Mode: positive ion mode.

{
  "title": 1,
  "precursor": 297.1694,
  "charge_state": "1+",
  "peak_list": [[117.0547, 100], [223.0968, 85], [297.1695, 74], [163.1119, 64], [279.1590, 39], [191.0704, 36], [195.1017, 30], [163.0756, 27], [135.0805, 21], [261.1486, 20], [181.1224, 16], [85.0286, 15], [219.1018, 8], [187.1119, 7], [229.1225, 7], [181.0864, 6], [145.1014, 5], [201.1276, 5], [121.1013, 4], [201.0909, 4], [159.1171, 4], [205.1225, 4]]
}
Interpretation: Ion formula C16H25O5+; adduct and structure open. Observed at 283 s.
Fragment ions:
297.1695 = precursor
279.1590 = C16H23O4+ (H2O lost)
261.1486 = C16H21O3+ (2 H2O lost)
229.1225 = C15H17O2+ (CH8O3 lost)
223.0968 = C12H15O4+ (C4H10O lost)
219.1018 = C13H15O3+ (C3H10O2 lost)
201.1276 = C14H17O+ (C2H8O4 lost)
195.1017 = C11H15O3+
187.1119 = C13H15O+
181.1224 = C11H17O2+
181.0864 = C10H13O3+
163.1119 = C11H15O+
163.0756 = C10H11O2+
135.0805 = C9H11O+
117.0547 = C5H9O3+
85.0286 = C4H5O2+

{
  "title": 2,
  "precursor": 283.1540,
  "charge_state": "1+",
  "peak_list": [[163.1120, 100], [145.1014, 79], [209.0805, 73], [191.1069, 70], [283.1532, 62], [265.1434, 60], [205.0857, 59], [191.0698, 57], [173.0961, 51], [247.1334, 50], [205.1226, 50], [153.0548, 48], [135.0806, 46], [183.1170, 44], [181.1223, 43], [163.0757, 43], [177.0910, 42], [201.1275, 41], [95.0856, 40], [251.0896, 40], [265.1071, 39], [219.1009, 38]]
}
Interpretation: Ion C15H23O5+, likely [M+H]+ of C15H22O5; structure open. Observed at 298 s.
Chance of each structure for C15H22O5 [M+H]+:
artemisinin, CC1CCC2C(C)C(=O)OC3OC4(C)CCC1C32OO4, p=0.16
CC1CCC2C(C)C(=O)OC3OC4CC1C32OC4(C)O, p=0.08
CCC1C(=O)OC2OC3(C)CCC4CCCC1C42OO3, p=0.07
CC1C(=O)OC2OC3(C)CCC4(O)C(C)CCC1C24O3, p=0.04
CC1C(=O)OC23CC(C)(C)C4OC42C(C)(O)CCC13O, p=0.03
something else, p=0.62
Fragment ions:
283.1532 = precursor
265.1434 = C15H21O4+ (H2O lost)
247.1334 = C15H19O3+ (2 H2O lost)
219.1009 = C13H15O3+ (C2H8O2 lost)
209.0805 = C11H13O4+ (C4H10O lost)
205.1226 = C13H17O2+ (C2H6O3 lost)
205.0857 = C12H13O3+ (C3H10O2 lost)
201.1275 = C14H17O+ (CH6O4 lost)
191.1069 = C12H15O2+ (C3H8O3 lost)
183.1170 = C14H15+
181.1223 = C11H17O2+
177.0910 = C11H13O2+
173.0961 = C12H13O+
163.1120 = C11H15O+
163.0757 = C10H11O2+
153.0548 = C8H9O3+
135.0806 = C9H11O+
95.0856 = C7H11+

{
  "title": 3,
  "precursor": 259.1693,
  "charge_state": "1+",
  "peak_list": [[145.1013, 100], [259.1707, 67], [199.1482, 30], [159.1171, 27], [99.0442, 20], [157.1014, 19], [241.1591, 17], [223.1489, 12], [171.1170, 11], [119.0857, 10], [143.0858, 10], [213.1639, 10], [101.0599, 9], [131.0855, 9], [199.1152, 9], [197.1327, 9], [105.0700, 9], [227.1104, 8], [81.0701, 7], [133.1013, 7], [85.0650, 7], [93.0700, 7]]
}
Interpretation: Ion formula C17H23O2+; adduct and structure open. Observed at 298 s.
Fragment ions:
259.1707 = precursor
241.1591 = C17H21O+ (H2O lost)
223.1489 = C17H19+ (2 H2O lost)
213.1639 = C16H21+ (CH2O2 lost)
199.1482 = C15H19+ (C2H4O2 lost)
197.1327 = C15H17+ (C2H6O2 lost)
171.1170 = C13H15+ (C4H8O2 lost)
159.1171 = C12H15+
157.1014 = C12H13+
143.0858 = C11H11+
133.1013 = C10H13+
119.0857 = C9H11+
105.0700 = C8H9+
101.0599 = C5H9O2+
99.0442 = C5H7O2+
93.0700 = C7H9+
85.0650 = C5H9O+
81.0701 = C6H9+

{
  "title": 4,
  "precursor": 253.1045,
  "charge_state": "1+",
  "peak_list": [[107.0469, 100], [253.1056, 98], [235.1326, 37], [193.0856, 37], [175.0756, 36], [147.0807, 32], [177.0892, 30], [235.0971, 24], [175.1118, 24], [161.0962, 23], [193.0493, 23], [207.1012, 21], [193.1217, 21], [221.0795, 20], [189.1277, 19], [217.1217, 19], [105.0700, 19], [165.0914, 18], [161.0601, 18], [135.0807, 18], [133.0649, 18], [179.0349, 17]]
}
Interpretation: Ion formula C11H18NaO5+; adduct and structure open. Another ion of the same compound would help confirm this. Observed at 284 s.
Fragment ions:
253.1056 = precursor
221.0795 = C10H14NaO4+ (CH4O lost)
193.0856 = C11H13O3+ (H5NaO2 lost)
177.0892 = C9H14NaO2+ (C2H4O3 lost)
175.0756 = C11H11O2+ (H7NaO3 lost)
165.0914 = C10H13O2+ (CH5NaO3 lost)
161.0962 = C11H13O+ (H5NaO4 lost)
161.0601 = C10H9O2+ (CH9NaO3 lost)
147.0807 = C10H11O+
135.0807 = C9H11O+
133.0649 = C9H9O+
107.0469 = C5H8NaO+
105.0700 = C8H9+

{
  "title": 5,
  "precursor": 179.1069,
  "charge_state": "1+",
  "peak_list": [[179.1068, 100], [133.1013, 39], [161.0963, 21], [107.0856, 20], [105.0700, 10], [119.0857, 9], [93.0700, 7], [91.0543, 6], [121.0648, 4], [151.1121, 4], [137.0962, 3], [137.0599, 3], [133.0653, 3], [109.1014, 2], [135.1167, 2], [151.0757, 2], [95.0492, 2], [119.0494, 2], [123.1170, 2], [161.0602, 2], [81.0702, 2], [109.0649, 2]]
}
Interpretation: Ion formula C11H15O2+; adduct and structure open. Observed at 294 s.
Fragment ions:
179.1068 = precursor
161.0963 = C11H13O+ (H2O lost)
151.1121 = C10H15O+ (CO lost)
151.0757 = C9H11O2+ (C2H4 lost)
137.0962 = C9H13O+ (C2H2O lost)
137.0599 = C8H9O2+ (C3H6 lost)
135.1167 = C10H15+ (CO2 lost)
133.1013 = C10H13+ (CH2O2 lost)
133.0653 = C9H9O+ (C2H6O lost)
123.1170 = C9H15+ (C2O2 lost)
121.0648 = C8H9O+ (C3H6O lost)
119.0857 = C9H11+ (C2H4O2 lost)
119.0494 = C8H7O+ (C3H8O lost)
109.1014 = C8H13+ (C3H2O2 lost)
109.0649 = C7H9O+ (C4H6O lost)
107.0856 = C8H11+ (C3H4O2 lost)
105.0700 = C8H9+ (C3H6O2 lost)
95.0492 = C6H7O+ (C5H8O lost)
93.0700 = C7H9+ (C4H6O2 lost)
91.0543 = C7H7+ (C4H8O2 lost)
81.0702 = C6H9+ (C5H6O2 lost)

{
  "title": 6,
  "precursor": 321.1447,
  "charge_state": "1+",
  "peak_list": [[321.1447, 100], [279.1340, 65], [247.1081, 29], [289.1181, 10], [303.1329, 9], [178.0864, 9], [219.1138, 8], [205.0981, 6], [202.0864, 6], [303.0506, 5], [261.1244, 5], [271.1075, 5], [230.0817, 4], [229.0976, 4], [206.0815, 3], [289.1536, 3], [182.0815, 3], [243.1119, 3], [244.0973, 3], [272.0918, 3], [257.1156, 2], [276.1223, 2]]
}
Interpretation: Ion C16H21N2O5+, likely [M+H]+ of C16H20N2O5; structure open. Observed at 293 s.
Fragment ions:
321.1447 = precursor
289.1181 = C15H17N2O4+ (CH4O lost)
279.1340 = C14H19N2O4+ (C2H2O lost)
271.1075 = C15H15N2O3+ (CH6O2 lost)
261.1244 = C14H17N2O3+ (C2H4O2 lost)
247.1081 = C13H15N2O3+ (C3H6O2 lost)
244.0973 = C14H14NO3+ (C2H7NO2 lost)
230.0817 = C13H12NO3+ (C3H9NO2 lost)
229.0976 = C13H13N2O2+ (C3H8O3 lost)
219.1138 = C12H15N2O2+
206.0815 = C11H12NO3+
205.0981 = C11H13N2O2+
202.0864 = C12H12NO2+
182.0815 = C9H12NO3+
178.0864 = C10H12NO2+

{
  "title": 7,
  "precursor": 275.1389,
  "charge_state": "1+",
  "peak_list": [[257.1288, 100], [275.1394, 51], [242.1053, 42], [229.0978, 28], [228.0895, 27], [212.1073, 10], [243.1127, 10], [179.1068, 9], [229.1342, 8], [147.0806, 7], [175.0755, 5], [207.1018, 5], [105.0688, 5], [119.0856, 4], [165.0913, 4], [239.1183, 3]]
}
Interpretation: Ion C15H19N2O3+, likely [M+H]+ of C15H18N2O3; structure open. Observed at 285 s.
Fragment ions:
275.1394 = precursor
257.1288 = C15H17N2O2+ (H2O lost)
243.1127 = C14H15N2O2+ (CH4O lost)
242.1053 = C14H14N2O2+•
229.1342 = C14H17N2O+ (CH2O2 lost)
229.0978 = C13H13N2O2+ (C2H6O lost)
228.0895 = C13H12N2O2+•
212.1073 = C14H14NO+ (CH5NO2 lost)
207.1018 = C12H15O3+ (C3H4N2 lost)
179.1068 = C11H15O2+ (C4H4N2O lost)
175.0755 = C11H11O2+
147.0806 = C10H11O+
119.0856 = C9H11+

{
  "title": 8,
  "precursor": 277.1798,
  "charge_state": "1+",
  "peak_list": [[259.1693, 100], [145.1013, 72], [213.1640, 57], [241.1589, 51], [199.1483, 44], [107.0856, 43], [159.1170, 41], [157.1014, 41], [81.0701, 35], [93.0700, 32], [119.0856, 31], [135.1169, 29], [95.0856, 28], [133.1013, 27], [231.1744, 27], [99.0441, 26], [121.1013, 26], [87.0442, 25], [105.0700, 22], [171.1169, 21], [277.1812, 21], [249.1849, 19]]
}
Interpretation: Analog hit: Haageanolide | C=C1C(=O)OC2C=C(C)CCC=C(C)C(O)CC12 | [M+H]+ | delta +28.0313 | +C2H4. (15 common, 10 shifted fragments) Likely C17H24O3, observed as [M+H]+. Treat the relationship as a lead only. Observed at 298 s.
Fragment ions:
277.1812 = precursor
259.1693 = C17H23O2+ (H2O lost)
241.1589 = C17H21O+ (2 H2O lost)
231.1744 = C16H23O+ (CH2O2 lost)
213.1640 = C16H21+ (CH2O2 + H2O lost)
171.1169 = C13H15+
159.1170 = C12H15+
157.1014 = C12H13+
135.1169 = C10H15+
133.1013 = C10H13+
121.1013 = C9H13+
119.0856 = C9H11+
107.0856 = C8H11+
105.0700 = C8H9+
95.0856 = C7H11+
93.0700 = C7H9+
81.0701 = C6H9+

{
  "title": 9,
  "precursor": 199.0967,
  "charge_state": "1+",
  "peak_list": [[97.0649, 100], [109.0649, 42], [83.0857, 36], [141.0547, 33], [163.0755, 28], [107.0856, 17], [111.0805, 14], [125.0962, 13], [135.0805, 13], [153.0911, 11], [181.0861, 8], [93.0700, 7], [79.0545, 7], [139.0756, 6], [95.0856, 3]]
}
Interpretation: Ion formula C10H15O4+; adduct and structure open. Observed at 282 s.
Fragment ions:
181.0861 = C10H13O3+ (H2O lost)
163.0755 = C10H11O2+ (2 H2O lost)
153.0911 = C9H13O2+ (CH2O2 lost)
141.0547 = C7H9O3+ (C3H6O lost)
139.0756 = C8H11O2+ (C2H4O2 lost)
135.0805 = C9H11O+ (CH2O2 + H2O lost)
125.0962 = C8H13O+ (C2H2O3 lost)
111.0805 = C7H11O+ (C3H4O3 lost)
109.0649 = C7H9O+ (C3H6O3 lost)
107.0856 = C8H11+ (C2H4O4 lost)
97.0649 = C6H9O+
93.0700 = C7H9+
83.0857 = C6H11+
79.0545 = C6H7+

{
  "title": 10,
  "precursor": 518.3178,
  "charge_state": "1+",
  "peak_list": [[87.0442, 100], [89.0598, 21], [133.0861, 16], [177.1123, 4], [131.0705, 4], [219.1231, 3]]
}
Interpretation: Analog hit: undecaethylene glycol | OCCOCCOCCOCCOCCOCCOCCOCCOCCOCCOCCO | [M+NH4]+ | delta -2.0157 | -H2. 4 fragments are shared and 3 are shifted. Ion C22H48NO12+, neutral C22H44O12. Suggests two fewer hydrogens (one more ring or double bond). The scaffold is a hypothesis. Observed at 296 s.
Fragment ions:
219.1231 = C10H19O5+
177.1123 = C8H17O4+
133.0861 = C6H13O3+
131.0705 = C6H11O3+
89.0598 = C4H9O2+
87.0442 = C4H7O2+

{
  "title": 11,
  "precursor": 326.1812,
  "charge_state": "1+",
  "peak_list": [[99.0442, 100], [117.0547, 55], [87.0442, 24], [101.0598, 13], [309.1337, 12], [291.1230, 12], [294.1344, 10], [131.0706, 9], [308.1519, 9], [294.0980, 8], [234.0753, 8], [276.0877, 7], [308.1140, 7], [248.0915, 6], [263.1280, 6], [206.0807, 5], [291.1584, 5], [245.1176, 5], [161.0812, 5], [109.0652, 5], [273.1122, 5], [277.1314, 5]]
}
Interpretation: Ion C13H28NO8+, likely [M+NH4]+ of C13H24O8; structure open. Observed at 296 s.
Fragment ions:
161.0812 = C7H13O4+
131.0706 = C6H11O3+
117.0547 = C5H9O3+
109.0652 = C7H9O+
101.0598 = C5H9O2+
99.0442 = C5H7O2+
87.0442 = C4H7O2+

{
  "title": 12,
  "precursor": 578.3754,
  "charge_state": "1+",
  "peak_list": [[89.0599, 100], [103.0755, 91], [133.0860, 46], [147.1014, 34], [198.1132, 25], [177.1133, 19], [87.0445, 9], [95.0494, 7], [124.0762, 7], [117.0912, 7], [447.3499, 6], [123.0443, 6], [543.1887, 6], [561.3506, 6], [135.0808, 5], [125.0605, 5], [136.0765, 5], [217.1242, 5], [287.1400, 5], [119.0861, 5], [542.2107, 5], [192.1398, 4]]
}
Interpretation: Ion formula C25H56NO13+; adduct and structure open. Likely class: Organooxygen compounds. Observed at 299 s.
Fragment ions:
198.1132 = C10H16NO3+
177.1133 = C8H17O4+
147.1014 = C7H15O3+
135.0808 = C9H11O+
133.0860 = C6H13O3+
125.0605 = C7H9O2+
123.0443 = C7H7O2+
119.0861 = C9H11+
117.0912 = C6H13O2+
103.0755 = C5H11O2+
95.0494 = C6H7O+
89.0599 = C4H9O2+
87.0445 = C4H7O2+

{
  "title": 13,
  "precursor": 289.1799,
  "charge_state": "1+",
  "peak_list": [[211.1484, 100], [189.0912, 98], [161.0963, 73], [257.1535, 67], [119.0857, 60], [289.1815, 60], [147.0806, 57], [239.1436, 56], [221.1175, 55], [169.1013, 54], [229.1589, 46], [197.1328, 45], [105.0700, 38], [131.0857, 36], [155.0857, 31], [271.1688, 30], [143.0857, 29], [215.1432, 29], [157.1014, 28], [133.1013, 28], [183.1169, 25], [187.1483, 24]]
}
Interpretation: Ion formula C18H25O3+; adduct and structure open. Observed at 288 s.
Fragment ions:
289.1815 = precursor
271.1688 = C18H23O2+ (H2O lost)
257.1535 = C17H21O2+ (CH4O lost)
239.1436 = C17H19O+ (CH6O2 lost)
229.1589 = C16H21O+ (C2H4O2 lost)
221.1175 = C13H17O3+ (C5H8 lost)
215.1432 = C15H19O+ (C3H6O2 lost)
211.1484 = C16H19+ (C2H6O3 lost)
197.1328 = C15H17+ (C3H8O3 lost)
189.0912 = C12H13O2+
187.1483 = C14H19+
183.1169 = C14H15+
169.1013 = C13H13+
161.0963 = C11H13O+
157.1014 = C12H13+
155.0857 = C12H11+
147.0806 = C10H11O+
143.0857 = C11H11+
133.1013 = C10H13+
119.0857 = C9H11+
105.0700 = C8H9+

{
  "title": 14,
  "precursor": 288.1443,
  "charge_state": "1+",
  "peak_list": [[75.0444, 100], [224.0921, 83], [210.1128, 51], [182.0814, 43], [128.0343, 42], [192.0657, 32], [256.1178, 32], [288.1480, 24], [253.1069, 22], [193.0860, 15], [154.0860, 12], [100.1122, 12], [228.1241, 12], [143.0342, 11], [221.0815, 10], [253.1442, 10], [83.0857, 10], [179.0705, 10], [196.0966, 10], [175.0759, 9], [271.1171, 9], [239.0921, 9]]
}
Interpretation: Ion formula C13H22NO6+; adduct and structure open. Observed at 295 s.
Fragment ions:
288.1480 = precursor
271.1171 = C13H19O6+ (NH3 lost)
256.1178 = C12H18NO5+ (CH4O lost)
253.1069 = C13H17O5+ (H2O + NH3 lost)
239.0921 = C12H15O5+ (CH7NO lost)
228.1241 = C11H18NO4+ (C2H4O2 lost)
224.0921 = C11H14NO4+ (C2H8O2 lost)
221.0815 = C12H13O4+ (CH9NO2 lost)
210.1128 = C11H16NO3+ (C2H6O3 lost)
196.0966 = C10H14NO3+ (C3H8O3 lost)
193.0860 = C11H13O3+ (C2H9NO3 lost)
192.0657 = C10H10NO3+ (C3H12O3 lost)
182.0814 = C9H12NO3+
179.0705 = C10H11O3+
175.0759 = C11H11O2+
154.0860 = C8H12NO2+
143.0342 = C6H7O4+
128.0343 = C5H6NO3+
100.1122 = C6H14N+
83.0857 = C6H11+
75.0444 = C3H7O2+

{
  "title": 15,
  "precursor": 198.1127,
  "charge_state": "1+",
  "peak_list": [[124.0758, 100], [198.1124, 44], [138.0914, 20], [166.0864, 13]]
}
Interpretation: Ion formula C10H16NO3+; adduct and structure open. Observed at 300 s.
Fragment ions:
198.1124 = precursor
166.0864 = C9H12NO2+ (CH4O lost)
138.0914 = C8H12NO+ (C2H4O2 lost)
124.0758 = C7H10NO+ (C3H6O2 lost)

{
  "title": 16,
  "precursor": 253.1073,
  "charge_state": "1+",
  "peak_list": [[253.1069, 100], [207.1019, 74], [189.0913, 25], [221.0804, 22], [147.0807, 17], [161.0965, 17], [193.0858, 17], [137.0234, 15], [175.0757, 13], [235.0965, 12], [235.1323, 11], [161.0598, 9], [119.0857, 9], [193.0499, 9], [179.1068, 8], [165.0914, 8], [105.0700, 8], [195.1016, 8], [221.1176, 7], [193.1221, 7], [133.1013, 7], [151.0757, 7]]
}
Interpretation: Ion C13H17O5+, likely [M+H]+ of C13H16O5; structure open. Observed at 289 s.
Fragment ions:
253.1069 = precursor
235.0965 = C13H15O4+ (H2O lost)
221.0804 = C12H13O4+ (CH4O lost)
207.1019 = C12H15O3+ (CH2O2 lost)
195.1016 = C11H15O3+ (C2H2O2 lost)
193.0858 = C11H13O3+ (C2H4O2 lost)
193.0499 = C10H9O4+ (C3H8O lost)
189.0913 = C12H13O2+ (CH2O2 + H2O lost)
179.1068 = C11H15O2+ (C2H2O3 lost)
175.0757 = C11H11O2+ (C2H6O3 lost)
165.0914 = C10H13O2+ (C3H4O3 lost)
161.0965 = C11H13O+ (C2H4O4 lost)
161.0598 = C10H9O2+ (C3H8O3 lost)
151.0757 = C9H11O2+
147.0807 = C10H11O+
137.0234 = C7H5O3+
133.1013 = C10H13+
119.0857 = C9H11+
105.0700 = C8H9+

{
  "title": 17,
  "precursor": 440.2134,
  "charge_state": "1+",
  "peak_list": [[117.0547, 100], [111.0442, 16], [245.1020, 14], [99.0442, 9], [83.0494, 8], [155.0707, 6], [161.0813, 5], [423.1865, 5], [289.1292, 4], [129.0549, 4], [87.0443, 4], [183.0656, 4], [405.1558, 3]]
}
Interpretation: Ion C18H34NO11+, likely [M+NH4]+ of C18H30O11; structure open. Observed at 297 s.
Fragment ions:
423.1865 = C18H31O11+ (NH3 lost)
289.1292 = C13H21O7+
245.1020 = C11H17O6+
161.0813 = C7H13O4+
155.0707 = C8H11O3+
129.0549 = C6H9O3+
117.0547 = C5H9O3+
111.0442 = C6H7O2+
99.0442 = C5H7O2+
87.0443 = C4H7O2+
83.0494 = C5H7O+

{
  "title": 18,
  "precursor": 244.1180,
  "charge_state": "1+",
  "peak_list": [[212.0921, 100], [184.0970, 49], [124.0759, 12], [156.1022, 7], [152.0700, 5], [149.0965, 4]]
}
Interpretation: Ion C11H18NO5+, likely [M+H]+ of C11H17NO5; structure open. Likely class: Carboxylic acids and derivatives. Observed at 286 s.
Fragment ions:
212.0921 = C10H14NO4+ (CH4O lost)
184.0970 = C9H14NO3+ (C2H4O2 lost)
156.1022 = C8H14NO2+ (C3H4O3 lost)
152.0700 = C8H10NO2+ (C3H8O3 lost)
149.0965 = C10H13O+ (CH5NO4 lost)
124.0759 = C7H10NO+

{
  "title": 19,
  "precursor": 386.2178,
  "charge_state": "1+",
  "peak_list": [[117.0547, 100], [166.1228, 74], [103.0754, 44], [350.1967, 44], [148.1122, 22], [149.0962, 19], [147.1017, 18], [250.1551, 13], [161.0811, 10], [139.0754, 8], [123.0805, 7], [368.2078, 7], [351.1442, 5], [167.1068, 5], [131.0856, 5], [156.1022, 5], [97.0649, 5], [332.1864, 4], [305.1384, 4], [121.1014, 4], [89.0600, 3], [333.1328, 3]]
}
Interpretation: Ion formula C19H32NO7+; adduct and structure open. Observed at 291 s.
Fragment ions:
368.2078 = C19H30NO6+ (H2O lost)
350.1967 = C19H28NO5+ (2 H2O lost)
332.1864 = C19H26NO4+ (3 H2O lost)
167.1068 = C10H15O2+
166.1228 = C10H16NO+
161.0811 = C7H13O4+
156.1022 = C8H14NO2+
149.0962 = C10H13O+
148.1122 = C10H14N+
147.1017 = C7H15O3+
139.0754 = C8H11O2+
123.0805 = C8H11O+
117.0547 = C5H9O3+
103.0754 = C5H11O2+
97.0649 = C6H9O+

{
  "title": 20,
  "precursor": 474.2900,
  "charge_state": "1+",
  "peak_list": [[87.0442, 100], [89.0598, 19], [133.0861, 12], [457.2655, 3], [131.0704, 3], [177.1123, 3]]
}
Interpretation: Ion C20H44NO11+, likely [M+NH4]+ of C20H40O11; structure open. Likely class: Organooxygen compounds. Observed at 285 s.
Chance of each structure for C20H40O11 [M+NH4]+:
CC(=O)OCCOCCOCCOCCOCCOCCOCCOCCOCCO (in silico), p=0.23
something else, p=0.77
Fragment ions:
133.0861 = C6H13O3+
89.0598 = C4H9O2+
87.0442 = C4H7O2+

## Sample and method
Source given for the study: environmental samples
Acquired on: Q Exactive
This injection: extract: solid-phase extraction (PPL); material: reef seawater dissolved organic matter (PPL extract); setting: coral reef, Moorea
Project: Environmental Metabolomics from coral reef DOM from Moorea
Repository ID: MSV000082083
